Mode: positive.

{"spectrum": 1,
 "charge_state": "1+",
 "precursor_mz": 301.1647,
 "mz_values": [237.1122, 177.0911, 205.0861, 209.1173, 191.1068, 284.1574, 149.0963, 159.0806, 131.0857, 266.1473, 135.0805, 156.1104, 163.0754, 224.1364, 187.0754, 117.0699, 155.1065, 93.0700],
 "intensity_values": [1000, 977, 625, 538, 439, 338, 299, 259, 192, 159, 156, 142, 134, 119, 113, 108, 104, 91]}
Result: Likely formula C15H24O6 ([M+H]+, ion C15H25O6+). Estimated probability 0.95. Retention 392 s.

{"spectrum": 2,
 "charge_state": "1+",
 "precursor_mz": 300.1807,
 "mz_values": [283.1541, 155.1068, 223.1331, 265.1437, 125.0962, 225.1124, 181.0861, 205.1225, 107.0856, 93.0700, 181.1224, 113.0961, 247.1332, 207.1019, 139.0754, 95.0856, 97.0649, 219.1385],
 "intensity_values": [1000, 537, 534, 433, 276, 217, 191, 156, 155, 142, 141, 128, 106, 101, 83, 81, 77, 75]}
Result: Likely formula C15H22O5 ([M+NH4]+, ion C15H26NO5+). Estimated probability 0.98. Retention 392 s.

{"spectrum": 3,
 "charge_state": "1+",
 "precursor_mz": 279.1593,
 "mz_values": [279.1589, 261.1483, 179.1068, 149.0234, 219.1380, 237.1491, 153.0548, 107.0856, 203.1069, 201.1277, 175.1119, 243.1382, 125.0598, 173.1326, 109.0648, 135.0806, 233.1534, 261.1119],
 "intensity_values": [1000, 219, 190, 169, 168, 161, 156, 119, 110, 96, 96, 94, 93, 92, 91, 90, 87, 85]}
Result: Likely formula C16H22O4 ([M+H]+, ion C16H23O4+). Estimated probability 0.84. Retention 398 s.

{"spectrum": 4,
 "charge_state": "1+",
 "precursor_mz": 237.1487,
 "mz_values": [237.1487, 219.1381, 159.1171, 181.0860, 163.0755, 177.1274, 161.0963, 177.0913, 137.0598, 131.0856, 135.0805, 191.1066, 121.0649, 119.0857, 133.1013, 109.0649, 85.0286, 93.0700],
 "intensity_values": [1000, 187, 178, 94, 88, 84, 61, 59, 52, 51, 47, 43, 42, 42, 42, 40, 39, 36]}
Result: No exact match. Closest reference: parthenolide, C=C1C(=O)OC2C1CCC(C)=CCCC1(C)OC21 ([M+H]+ 249.1485), shifted by -12.0000 (-C). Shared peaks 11, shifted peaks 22. Formula C14H20O3, [M+H]+. The link is tentative. Retention 402 s.

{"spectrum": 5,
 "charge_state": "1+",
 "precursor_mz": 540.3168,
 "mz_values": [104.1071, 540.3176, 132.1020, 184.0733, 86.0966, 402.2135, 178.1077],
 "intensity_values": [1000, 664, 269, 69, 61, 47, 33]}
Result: Tentative composition C28H46NO9+. Estimated probability 0.51. Retention 402 s.

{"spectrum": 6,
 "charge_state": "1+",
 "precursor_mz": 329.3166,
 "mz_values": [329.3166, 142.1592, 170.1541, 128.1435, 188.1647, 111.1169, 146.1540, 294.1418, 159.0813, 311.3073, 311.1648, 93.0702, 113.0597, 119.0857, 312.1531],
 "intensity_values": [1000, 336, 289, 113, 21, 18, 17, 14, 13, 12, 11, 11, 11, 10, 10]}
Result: Likely formula C19H40N2O2 ([M+H]+, ion C19H41N2O2+). Estimated probability 0.96. Retention 403 s.

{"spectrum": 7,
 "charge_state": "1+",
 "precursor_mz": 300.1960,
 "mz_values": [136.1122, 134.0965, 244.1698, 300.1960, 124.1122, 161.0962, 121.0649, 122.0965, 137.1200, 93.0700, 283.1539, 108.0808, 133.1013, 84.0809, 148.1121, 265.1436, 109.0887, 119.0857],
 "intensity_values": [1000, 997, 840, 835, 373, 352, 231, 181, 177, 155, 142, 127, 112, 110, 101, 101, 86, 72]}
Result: Ion formula C19H26NO2+; adduct and structure open. Estimated probability 0.93. Retention 407 s.

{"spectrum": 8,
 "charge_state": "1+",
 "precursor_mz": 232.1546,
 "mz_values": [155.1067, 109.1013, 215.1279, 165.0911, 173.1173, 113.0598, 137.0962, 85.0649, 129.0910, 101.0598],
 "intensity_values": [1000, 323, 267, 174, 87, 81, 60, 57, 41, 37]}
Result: Ion formula C11H22NO4+; adduct and structure open. Estimated probability 1.00. Retention 411 s.

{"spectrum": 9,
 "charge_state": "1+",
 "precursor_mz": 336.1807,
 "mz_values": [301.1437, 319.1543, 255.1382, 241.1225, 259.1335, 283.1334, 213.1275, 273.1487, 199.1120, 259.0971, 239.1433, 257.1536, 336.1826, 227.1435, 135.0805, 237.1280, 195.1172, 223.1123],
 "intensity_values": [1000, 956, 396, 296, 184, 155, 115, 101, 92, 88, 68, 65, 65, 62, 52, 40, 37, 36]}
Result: Likely formula C18H22O5 ([M+NH4]+, ion C18H26NO5+). Estimated probability 0.99. Retention 412 s.

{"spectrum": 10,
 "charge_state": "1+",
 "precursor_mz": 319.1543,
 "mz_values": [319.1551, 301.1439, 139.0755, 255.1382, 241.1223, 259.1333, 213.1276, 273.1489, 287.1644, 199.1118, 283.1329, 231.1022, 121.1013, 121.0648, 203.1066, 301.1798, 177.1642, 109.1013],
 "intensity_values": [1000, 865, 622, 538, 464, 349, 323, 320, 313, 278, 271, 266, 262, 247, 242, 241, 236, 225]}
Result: Ion formula C18H23O5+; adduct and structure open. Possibly formed in the source. Estimated probability 1.00. Retention 413 s.

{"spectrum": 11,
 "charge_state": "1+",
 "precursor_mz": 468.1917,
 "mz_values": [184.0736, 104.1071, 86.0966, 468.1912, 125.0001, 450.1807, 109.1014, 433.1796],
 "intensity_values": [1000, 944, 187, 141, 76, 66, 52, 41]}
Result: Ion C28H26N3O4+; neutral C28H25N3O4, RDBE 18; structure open. Retention 413 s.

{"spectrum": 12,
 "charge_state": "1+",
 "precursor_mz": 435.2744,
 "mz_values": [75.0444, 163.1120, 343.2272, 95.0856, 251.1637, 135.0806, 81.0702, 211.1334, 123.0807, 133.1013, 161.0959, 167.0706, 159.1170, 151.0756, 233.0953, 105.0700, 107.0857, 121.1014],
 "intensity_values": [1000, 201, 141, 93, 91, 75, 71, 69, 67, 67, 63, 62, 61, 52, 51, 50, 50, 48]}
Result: Ion formula C25H39O6+; adduct and structure open. Estimated probability 0.94. Retention 415 s.

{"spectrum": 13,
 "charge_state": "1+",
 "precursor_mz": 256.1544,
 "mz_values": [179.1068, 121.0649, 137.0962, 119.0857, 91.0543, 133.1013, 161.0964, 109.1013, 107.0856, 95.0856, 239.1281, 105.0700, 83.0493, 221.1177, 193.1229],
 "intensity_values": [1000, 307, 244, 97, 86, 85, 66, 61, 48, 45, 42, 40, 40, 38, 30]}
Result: Ion formula C13H22NO4+; adduct and structure open. Estimated probability 1.00. Retention 419 s.

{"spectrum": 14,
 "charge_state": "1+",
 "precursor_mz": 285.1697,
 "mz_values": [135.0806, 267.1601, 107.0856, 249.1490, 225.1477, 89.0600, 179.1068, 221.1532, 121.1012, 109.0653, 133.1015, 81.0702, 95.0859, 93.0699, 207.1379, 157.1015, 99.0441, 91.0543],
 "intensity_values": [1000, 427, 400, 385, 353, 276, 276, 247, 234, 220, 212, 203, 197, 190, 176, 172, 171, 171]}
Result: Ion formula C15H25O5+; adduct and structure open. Estimated probability 1.00. Retention 419 s.

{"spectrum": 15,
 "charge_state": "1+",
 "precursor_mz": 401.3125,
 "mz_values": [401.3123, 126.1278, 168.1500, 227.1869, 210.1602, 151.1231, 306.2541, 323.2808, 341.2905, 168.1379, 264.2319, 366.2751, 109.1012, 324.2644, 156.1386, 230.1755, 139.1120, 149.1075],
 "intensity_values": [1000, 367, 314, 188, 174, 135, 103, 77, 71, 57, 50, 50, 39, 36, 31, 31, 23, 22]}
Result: Likely formula C20H40N4O4 ([M+H]+, ion C20H41N4O4+). Estimated probability 0.97. Retention 419 s.

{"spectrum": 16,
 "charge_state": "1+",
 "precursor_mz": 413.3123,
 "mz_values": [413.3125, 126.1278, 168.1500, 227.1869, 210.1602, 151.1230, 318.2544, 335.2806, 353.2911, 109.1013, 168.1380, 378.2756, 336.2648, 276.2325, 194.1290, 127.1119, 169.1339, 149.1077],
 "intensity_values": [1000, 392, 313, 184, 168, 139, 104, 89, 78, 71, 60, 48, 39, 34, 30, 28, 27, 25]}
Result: Tentative composition C21H41N4O4+. Estimated probability 0.79. Retention 421 s.

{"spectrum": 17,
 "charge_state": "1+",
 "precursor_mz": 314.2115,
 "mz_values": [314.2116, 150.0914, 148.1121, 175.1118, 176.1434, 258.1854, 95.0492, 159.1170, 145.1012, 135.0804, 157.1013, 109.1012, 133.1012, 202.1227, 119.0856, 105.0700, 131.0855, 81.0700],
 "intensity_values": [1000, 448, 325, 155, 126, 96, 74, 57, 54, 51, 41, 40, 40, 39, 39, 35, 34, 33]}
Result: Tentative composition C20H28NO2+. Estimated probability 0.79. Retention 422 s.

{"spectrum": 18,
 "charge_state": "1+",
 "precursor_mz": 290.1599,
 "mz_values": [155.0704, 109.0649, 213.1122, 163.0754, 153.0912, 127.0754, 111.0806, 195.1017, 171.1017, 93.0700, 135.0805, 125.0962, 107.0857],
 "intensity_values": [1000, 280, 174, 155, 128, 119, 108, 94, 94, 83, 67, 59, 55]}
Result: Ion formula C13H24NO6+; adduct and structure open. Estimated probability 1.00. Retention 423 s.

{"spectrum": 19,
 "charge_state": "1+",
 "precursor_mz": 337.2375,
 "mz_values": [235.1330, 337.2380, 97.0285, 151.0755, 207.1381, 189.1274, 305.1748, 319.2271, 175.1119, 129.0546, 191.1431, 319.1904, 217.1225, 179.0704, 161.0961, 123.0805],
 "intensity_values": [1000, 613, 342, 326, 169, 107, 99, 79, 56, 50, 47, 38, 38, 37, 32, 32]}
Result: Ion formula C20H33O4+; adduct and structure open. Estimated probability 0.98. Retention 425 s.

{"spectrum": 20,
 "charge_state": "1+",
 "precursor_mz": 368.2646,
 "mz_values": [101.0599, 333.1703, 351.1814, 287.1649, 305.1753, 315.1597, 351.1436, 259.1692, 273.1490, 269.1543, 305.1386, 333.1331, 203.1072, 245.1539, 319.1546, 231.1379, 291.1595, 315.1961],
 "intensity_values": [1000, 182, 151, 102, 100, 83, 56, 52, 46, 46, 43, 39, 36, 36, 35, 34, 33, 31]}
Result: Likely formula C17H34O7 ([M+NH4]+, ion C17H38NO7+). Estimated probability 0.90. Retention 426 s.

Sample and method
Source given for the study: Ocean Environmental Samples
Mass spectrometer: Q Exactive
Method: Q Exactive
Data set: 220420 EcoHABMBARI0421 EnvMetabOrbi
Keywords: Ocean
